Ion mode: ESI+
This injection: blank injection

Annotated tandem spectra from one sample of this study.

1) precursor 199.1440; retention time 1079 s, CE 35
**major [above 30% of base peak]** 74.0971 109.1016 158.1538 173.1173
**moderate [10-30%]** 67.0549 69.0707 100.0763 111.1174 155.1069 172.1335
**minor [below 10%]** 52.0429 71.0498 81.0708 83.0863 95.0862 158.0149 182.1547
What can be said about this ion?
The ion is C10H19N2O2+. Confidence 0.96.
Peak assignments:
  m/z 172.1335 C9H18NO2+ (loss of HCN)
  m/z 155.1069 C9H15O2+ (loss of CH4N2)
  m/z 111.1174 C8H15+ (loss of C2H4N2O2)
  m/z 109.1016 C8H13+ (loss of C2H6N2O2)
  m/z 100.0763 C5H10NO+ (loss of C5H9NO)
  m/z 95.0862 C7H11+
  m/z 83.0863 C6H11+
  m/z 81.0708 C6H9+
  m/z 74.0971 C4H12N+
  m/z 71.0498 C4H7O+
  m/z 69.0707 C5H9+
  m/z 67.0549 C5H7+

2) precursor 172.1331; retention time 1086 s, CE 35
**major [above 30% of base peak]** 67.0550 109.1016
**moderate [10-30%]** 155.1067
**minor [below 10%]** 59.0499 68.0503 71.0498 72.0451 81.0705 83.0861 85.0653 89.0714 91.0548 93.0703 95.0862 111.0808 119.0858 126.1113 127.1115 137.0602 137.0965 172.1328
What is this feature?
The ion is C9H18NO2+. Confidence 1.00.
Peak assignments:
  m/z 172.1328 C9H18NO2+ (precursor)
  m/z 155.1067 C9H15O2+ (loss of NH3)
  m/z 137.0965 C9H13O+ (loss of H2O + NH3)
  m/z 119.0858 C9H11+ (loss of 2 H2O + NH3)
  m/z 109.1016 C8H13+ (loss of CH5NO2)
  m/z 95.0862 C7H11+ (loss of C2H7NO2)
  m/z 83.0861 C6H11+ (loss of C3H7NO2)
  m/z 67.0550 C5H7+

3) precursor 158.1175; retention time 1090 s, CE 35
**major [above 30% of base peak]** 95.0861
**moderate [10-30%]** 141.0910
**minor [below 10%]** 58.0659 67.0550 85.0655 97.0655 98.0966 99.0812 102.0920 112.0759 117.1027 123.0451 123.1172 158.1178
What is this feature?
The ion is C8H16NO2+. Confidence 1.00.
Peak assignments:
  m/z 158.1178 C8H16NO2+ (precursor)
  m/z 141.0910 C8H13O2+ (loss of NH3)
  m/z 99.0812 C6H11O+ (loss of C2H5NO)
  m/z 95.0861 C7H11+ (loss of CH5NO2)
Chance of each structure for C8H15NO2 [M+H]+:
  tranexamic acid, NCC1CCC(C(=O)O)CC1: 0.25
  other: 0.75

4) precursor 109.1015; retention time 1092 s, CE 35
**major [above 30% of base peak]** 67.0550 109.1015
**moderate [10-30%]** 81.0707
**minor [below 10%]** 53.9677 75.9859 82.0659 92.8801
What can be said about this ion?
The ion is C8H13+. Confidence 0.99.
Peak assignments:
  m/z 109.1015 C8H13+ (precursor)
  m/z 81.0707 C6H9+ (loss of C2H4)
  m/z 67.0550 C5H7+ (loss of C3H6)

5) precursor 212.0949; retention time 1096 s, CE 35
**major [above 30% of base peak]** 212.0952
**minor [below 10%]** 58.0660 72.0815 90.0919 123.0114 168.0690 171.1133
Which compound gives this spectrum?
The ion is C7H18NO4S+. Class: Organic sulfonic acids and derivatives. Confidence 1.00.
Peak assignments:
  m/z 212.0952 C7H18NO4S+ (precursor)
  m/z 168.0690 C5H14NO3S+ (loss of C2H4O)
  m/z 123.0114 C3H7O3S+ (loss of C4H11NO)
  m/z 90.0919 C4H12NO+
  m/z 72.0815 C4H10N+
  m/z 58.0660 C3H8N+
Chance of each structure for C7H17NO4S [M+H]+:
  C[N+](C)(CCO)CCCS(=O)(=O)[O-]: 0.30
  other: 0.70

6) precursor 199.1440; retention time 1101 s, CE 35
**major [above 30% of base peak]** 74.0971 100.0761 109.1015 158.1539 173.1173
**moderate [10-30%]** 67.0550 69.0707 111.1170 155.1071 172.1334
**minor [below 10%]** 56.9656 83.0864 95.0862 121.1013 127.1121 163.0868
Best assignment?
The ion is C10H19N2O2+. Confidence 0.96.
Peak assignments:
  m/z 172.1334 C9H18NO2+ (loss of HCN)
  m/z 155.1071 C9H15O2+ (loss of CH4N2)
  m/z 127.1121 C8H15O+ (loss of C2H4N2O)
  m/z 121.1013 C9H13+ (loss of CH6N2O2)
  m/z 111.1170 C8H15+ (loss of C2H4N2O2)
  m/z 109.1015 C8H13+ (loss of C2H6N2O2)
  m/z 100.0761 C5H10NO+ (loss of C5H9NO)
  m/z 95.0862 C7H11+
  m/z 83.0864 C6H11+
  m/z 74.0971 C4H12N+
  m/z 69.0707 C5H9+
  m/z 67.0550 C5H7+

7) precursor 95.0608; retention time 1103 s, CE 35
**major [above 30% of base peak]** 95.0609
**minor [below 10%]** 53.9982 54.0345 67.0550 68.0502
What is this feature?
Ion C5H7N2+, likely [M+H]+ of C5H6N2; structure open. Confidence 0.91.
Peak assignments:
  m/z 95.0609 C5H7N2+ (precursor)
  m/z 68.0502 C4H6N+ (loss of HCN)
  m/z 54.0345 C3H4N+ (loss of C2H3N)
Chance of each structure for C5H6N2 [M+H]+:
  Glutaronitrile, N#CCCCC#N: 0.15
  2-methylpyrazine, Cc1cnccn1: 0.07
  other: 0.78

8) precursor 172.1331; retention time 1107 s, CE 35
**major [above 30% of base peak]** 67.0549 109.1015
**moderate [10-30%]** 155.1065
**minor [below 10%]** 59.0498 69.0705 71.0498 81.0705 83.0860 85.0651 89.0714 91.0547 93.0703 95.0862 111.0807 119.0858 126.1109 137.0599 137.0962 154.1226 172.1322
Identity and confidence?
The ion is C9H18NO2+. Confidence 1.00.
Peak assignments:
  m/z 172.1322 C9H18NO2+ (precursor)
  m/z 155.1065 C9H15O2+ (loss of NH3)
  m/z 137.0962 C9H13O+ (loss of H2O + NH3)
  m/z 119.0858 C9H11+ (loss of 2 H2O + NH3)
  m/z 111.0807 C7H11O+ (loss of C2H7NO)
  m/z 109.1015 C8H13+ (loss of CH5NO2)
  m/z 95.0862 C7H11+ (loss of C2H7NO2)
  m/z 83.0860 C6H11+ (loss of C3H7NO2)
  m/z 81.0705 C6H9+ (loss of C3H9NO2)
  m/z 67.0549 C5H7+

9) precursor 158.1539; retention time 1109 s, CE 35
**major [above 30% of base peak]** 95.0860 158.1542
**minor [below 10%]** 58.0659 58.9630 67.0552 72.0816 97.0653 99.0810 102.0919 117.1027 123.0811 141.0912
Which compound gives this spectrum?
The ion is C9H20NO+. Confidence 0.92.
Peak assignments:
  m/z 158.1542 C9H20NO+ (precursor)
  m/z 102.0919 C5H12NO+ (loss of C4H8)
  m/z 99.0810 C6H11O+ (loss of C3H9N)
  m/z 95.0860 C7H11+ (loss of C2H9NO)
  m/z 58.0659 C3H8N+

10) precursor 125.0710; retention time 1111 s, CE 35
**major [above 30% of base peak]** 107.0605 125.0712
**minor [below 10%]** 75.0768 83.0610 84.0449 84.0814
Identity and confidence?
Ion C6H9N2O+, likely [M+H]+ of C6H8N2O; structure open. Confidence 0.94.
Peak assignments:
  m/z 125.0712 C6H9N2O+ (precursor)
  m/z 107.0605 C6H7N2+ (loss of H2O)
  m/z 84.0449 C4H6NO+ (loss of C2H3N)
  m/z 83.0610 C4H7N2+ (loss of C2H2O)

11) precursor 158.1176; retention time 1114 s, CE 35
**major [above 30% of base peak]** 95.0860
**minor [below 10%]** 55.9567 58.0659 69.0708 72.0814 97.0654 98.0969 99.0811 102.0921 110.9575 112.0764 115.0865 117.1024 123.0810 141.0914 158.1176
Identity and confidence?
The ion is C8H16NO2+. Confidence 1.00.
Peak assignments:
  m/z 158.1176 C8H16NO2+ (precursor)
  m/z 141.0914 C8H13O2+ (loss of NH3)
  m/z 99.0811 C6H11O+ (loss of C2H5NO)
  m/z 95.0860 C7H11+ (loss of CH5NO2)
Chance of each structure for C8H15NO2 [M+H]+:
  tranexamic acid, NCC1CCC(C(=O)O)CC1: 0.25
  other: 0.75

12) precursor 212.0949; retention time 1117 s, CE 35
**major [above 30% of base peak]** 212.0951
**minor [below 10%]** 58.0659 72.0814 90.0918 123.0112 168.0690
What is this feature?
The ion is C7H18NO4S+. Class: Organic sulfonic acids and derivatives. Confidence 1.00.
Peak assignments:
  m/z 212.0951 C7H18NO4S+ (precursor)
  m/z 168.0690 C5H14NO3S+ (loss of C2H4O)
  m/z 123.0112 C3H7O3S+ (loss of C4H11NO)
  m/z 90.0918 C4H12NO+
  m/z 72.0814 C4H10N+
  m/z 58.0659 C3H8N+
Chance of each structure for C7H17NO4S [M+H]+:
  C[N+](C)(CCO)CCCS(=O)(=O)[O-]: 0.30
  other: 0.70

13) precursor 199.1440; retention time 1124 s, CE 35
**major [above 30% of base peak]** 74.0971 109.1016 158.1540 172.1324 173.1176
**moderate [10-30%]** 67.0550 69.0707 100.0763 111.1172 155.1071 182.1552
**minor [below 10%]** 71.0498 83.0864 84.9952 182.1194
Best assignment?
The ion is C10H19N2O2+. Confidence 0.96.
Peak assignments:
  m/z 182.1194 C10H16NO2+ (loss of NH3)
  m/z 172.1324 C9H18NO2+ (loss of HCN)
  m/z 155.1071 C9H15O2+ (loss of CH4N2)
  m/z 111.1172 C8H15+ (loss of C2H4N2O2)
  m/z 109.1016 C8H13+ (loss of C2H6N2O2)
  m/z 100.0763 C5H10NO+ (loss of C5H9NO)
  m/z 83.0864 C6H11+
  m/z 74.0971 C4H12N+
  m/z 71.0498 C4H7O+
  m/z 69.0707 C5H9+
  m/z 67.0550 C5H7+

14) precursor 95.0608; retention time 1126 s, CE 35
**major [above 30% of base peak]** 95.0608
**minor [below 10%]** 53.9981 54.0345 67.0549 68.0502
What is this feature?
Ion C5H7N2+, likely [M+H]+ of C5H6N2; structure open. Confidence 0.90.
Peak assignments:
  m/z 95.0608 C5H7N2+ (precursor)
  m/z 68.0502 C4H6N+ (loss of HCN)
  m/z 54.0345 C3H4N+ (loss of C2H3N)
Chance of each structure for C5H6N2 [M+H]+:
  Glutaronitrile, N#CCCCC#N: 0.15
  2-methylpyrazine, Cc1cnccn1: 0.07
  other: 0.78

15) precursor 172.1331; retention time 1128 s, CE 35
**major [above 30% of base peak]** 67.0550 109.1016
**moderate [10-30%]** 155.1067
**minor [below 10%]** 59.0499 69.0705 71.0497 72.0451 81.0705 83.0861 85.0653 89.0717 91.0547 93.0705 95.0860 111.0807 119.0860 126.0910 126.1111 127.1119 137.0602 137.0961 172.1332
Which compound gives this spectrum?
The ion is C9H18NO2+. Confidence 1.00.
Peak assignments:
  m/z 172.1332 C9H18NO2+ (precursor)
  m/z 155.1067 C9H15O2+ (loss of NH3)
  m/z 137.0961 C9H13O+ (loss of H2O + NH3)
  m/z 119.0860 C9H11+ (loss of 2 H2O + NH3)
  m/z 109.1016 C8H13+ (loss of CH5NO2)
  m/z 95.0860 C7H11+ (loss of C2H7NO2)
  m/z 83.0861 C6H11+ (loss of C3H7NO2)
  m/z 81.0705 C6H9+ (loss of C3H9NO2)
  m/z 67.0550 C5H7+

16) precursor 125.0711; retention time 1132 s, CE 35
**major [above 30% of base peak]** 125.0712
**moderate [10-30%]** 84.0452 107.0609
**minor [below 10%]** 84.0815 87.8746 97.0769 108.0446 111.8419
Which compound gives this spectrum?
The ion is C6H9N2O+. Confidence 1.00.
Peak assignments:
  m/z 125.0712 C6H9N2O+ (precursor)
  m/z 108.0446 C6H6NO+ (loss of NH3)
  m/z 107.0609 C6H7N2+ (loss of H2O)
  m/z 97.0769 C5H9N2+ (loss of CO)
  m/z 84.0452 C4H6NO+ (loss of C2H3N)

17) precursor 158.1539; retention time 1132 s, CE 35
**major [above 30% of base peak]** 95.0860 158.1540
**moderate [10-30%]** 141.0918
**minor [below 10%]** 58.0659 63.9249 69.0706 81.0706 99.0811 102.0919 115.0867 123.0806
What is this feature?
The ion is C9H20NO+. Confidence 0.92.
Peak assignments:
  m/z 158.1540 C9H20NO+ (precursor)
  m/z 102.0919 C5H12NO+ (loss of C4H8)
  m/z 99.0811 C6H11O+ (loss of C3H9N)
  m/z 95.0860 C7H11+ (loss of C2H9NO)
  m/z 58.0659 C3H8N+

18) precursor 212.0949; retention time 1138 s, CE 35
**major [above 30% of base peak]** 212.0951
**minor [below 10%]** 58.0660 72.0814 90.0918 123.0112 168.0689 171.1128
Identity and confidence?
The ion is C7H18NO4S+. Class: Organic sulfonic acids and derivatives. Confidence 1.00.
Peak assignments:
  m/z 212.0951 C7H18NO4S+ (precursor)
  m/z 168.0689 C5H14NO3S+ (loss of C2H4O)
  m/z 123.0112 C3H7O3S+ (loss of C4H11NO)
  m/z 90.0918 C4H12NO+
  m/z 72.0814 C4H10N+
  m/z 58.0660 C3H8N+
Chance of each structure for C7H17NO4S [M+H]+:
  C[N+](C)(CCO)CCCS(=O)(=O)[O-]: 0.30
  other: 0.70

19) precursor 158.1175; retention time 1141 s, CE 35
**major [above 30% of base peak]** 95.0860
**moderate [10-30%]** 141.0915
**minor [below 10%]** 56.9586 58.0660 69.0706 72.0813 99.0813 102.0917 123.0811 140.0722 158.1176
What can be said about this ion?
The ion is C8H16NO2+. Confidence 1.00.
Peak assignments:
  m/z 158.1176 C8H16NO2+ (precursor)
  m/z 141.0915 C8H13O2+ (loss of NH3)
  m/z 123.0811 C8H11O+ (loss of H2O + NH3)
  m/z 99.0813 C6H11O+ (loss of C2H5NO)
  m/z 95.0860 C7H11+ (loss of CH5NO2)
Chance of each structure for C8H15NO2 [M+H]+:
  tranexamic acid, NCC1CCC(C(=O)O)CC1: 0.25
  other: 0.75

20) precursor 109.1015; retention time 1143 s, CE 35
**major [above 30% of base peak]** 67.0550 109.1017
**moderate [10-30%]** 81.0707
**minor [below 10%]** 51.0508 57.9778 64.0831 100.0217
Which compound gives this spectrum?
The ion is C8H13+. Confidence 0.92.
Peak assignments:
  m/z 109.1017 C8H13+ (precursor)
  m/z 81.0707 C6H9+ (loss of C2H4)
  m/z 67.0550 C5H7+ (loss of C3H6)
Chance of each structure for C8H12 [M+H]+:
  1-buta-1,3-dienyl-2-methylcyclopropane, C=CC=CC1CC1C: 0.08
  3-ethenylhexa-1,4-diene, C=CC(C=C)C=CC: 0.06
  other: 0.86

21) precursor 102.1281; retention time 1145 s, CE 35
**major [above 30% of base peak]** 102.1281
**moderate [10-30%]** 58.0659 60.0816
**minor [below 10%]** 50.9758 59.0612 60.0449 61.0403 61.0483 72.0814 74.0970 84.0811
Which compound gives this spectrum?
The ion is C6H16N+. Class: Organonitrogen compounds. Confidence 0.92.
Peak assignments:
  m/z 102.1281 C6H16N+ (precursor)
  m/z 74.0970 C4H12N+ (loss of C2H4)
  m/z 72.0814 C4H10N+ (loss of C2H6)
  m/z 60.0816 C3H10N+ (loss of C3H6)
  m/z 58.0659 C3H8N+ (loss of C3H8)

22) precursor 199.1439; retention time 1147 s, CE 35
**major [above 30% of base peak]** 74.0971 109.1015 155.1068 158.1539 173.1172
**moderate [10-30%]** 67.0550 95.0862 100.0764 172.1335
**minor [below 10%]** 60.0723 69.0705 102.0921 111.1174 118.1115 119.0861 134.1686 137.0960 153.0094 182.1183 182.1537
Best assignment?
The ion is C10H19N2O2+. Confidence 0.96.
Peak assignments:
  m/z 182.1183 C10H16NO2+ (loss of NH3)
  m/z 172.1335 C9H18NO2+ (loss of HCN)
  m/z 155.1068 C9H15O2+ (loss of CH4N2)
  m/z 137.0960 C9H13O+ (loss of CH6N2O)
  m/z 119.0861 C9H11+ (loss of CH8N2O2)
  m/z 111.1174 C8H15+ (loss of C2H4N2O2)
  m/z 109.1015 C8H13+ (loss of C2H6N2O2)
  m/z 102.0921 C5H12NO+ (loss of C5H7NO)
  m/z 100.0764 C5H10NO+ (loss of C5H9NO)
  m/z 95.0862 C7H11+
  m/z 74.0971 C4H12N+
  m/z 69.0705 C5H9+
  m/z 67.0550 C5H7+

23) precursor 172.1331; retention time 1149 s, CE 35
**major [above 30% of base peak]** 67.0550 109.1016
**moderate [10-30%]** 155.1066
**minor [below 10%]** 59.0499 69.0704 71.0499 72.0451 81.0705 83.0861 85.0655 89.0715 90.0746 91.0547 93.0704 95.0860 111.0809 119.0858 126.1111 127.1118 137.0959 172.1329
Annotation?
The ion is C9H18NO2+. Confidence 1.00.
Peak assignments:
  m/z 172.1329 C9H18NO2+ (precursor)
  m/z 155.1066 C9H15O2+ (loss of NH3)
  m/z 119.0858 C9H11+ (loss of 2 H2O + NH3)
  m/z 109.1016 C8H13+ (loss of CH5NO2)
  m/z 95.0860 C7H11+ (loss of C2H7NO2)
  m/z 83.0861 C6H11+ (loss of C3H7NO2)
  m/z 81.0705 C6H9+ (loss of C3H9NO2)
  m/z 67.0550 C5H7+

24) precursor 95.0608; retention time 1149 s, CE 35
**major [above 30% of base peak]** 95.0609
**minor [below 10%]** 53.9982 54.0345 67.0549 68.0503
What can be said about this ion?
The ion is C5H7N2+. Confidence 1.00.
Peak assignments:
  m/z 95.0609 C5H7N2+ (precursor)
  m/z 68.0503 C4H6N+ (loss of HCN)
  m/z 54.0345 C3H4N+ (loss of C2H3N)

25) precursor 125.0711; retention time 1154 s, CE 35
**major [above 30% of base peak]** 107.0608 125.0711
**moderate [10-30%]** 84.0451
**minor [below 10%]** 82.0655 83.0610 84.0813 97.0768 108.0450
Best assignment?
The ion is C6H9N2O+. Confidence 1.00.
Peak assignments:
  m/z 125.0711 C6H9N2O+ (precursor)
  m/z 108.0450 C6H6NO+ (loss of NH3)
  m/z 107.0608 C6H7N2+ (loss of H2O)
  m/z 97.0768 C5H9N2+ (loss of CO)
  m/z 84.0451 C4H6NO+ (loss of C2H3N)
  m/z 83.0610 C4H7N2+ (loss of C2H2O)
  m/z 82.0655 C5H8N+ (loss of HNCO)
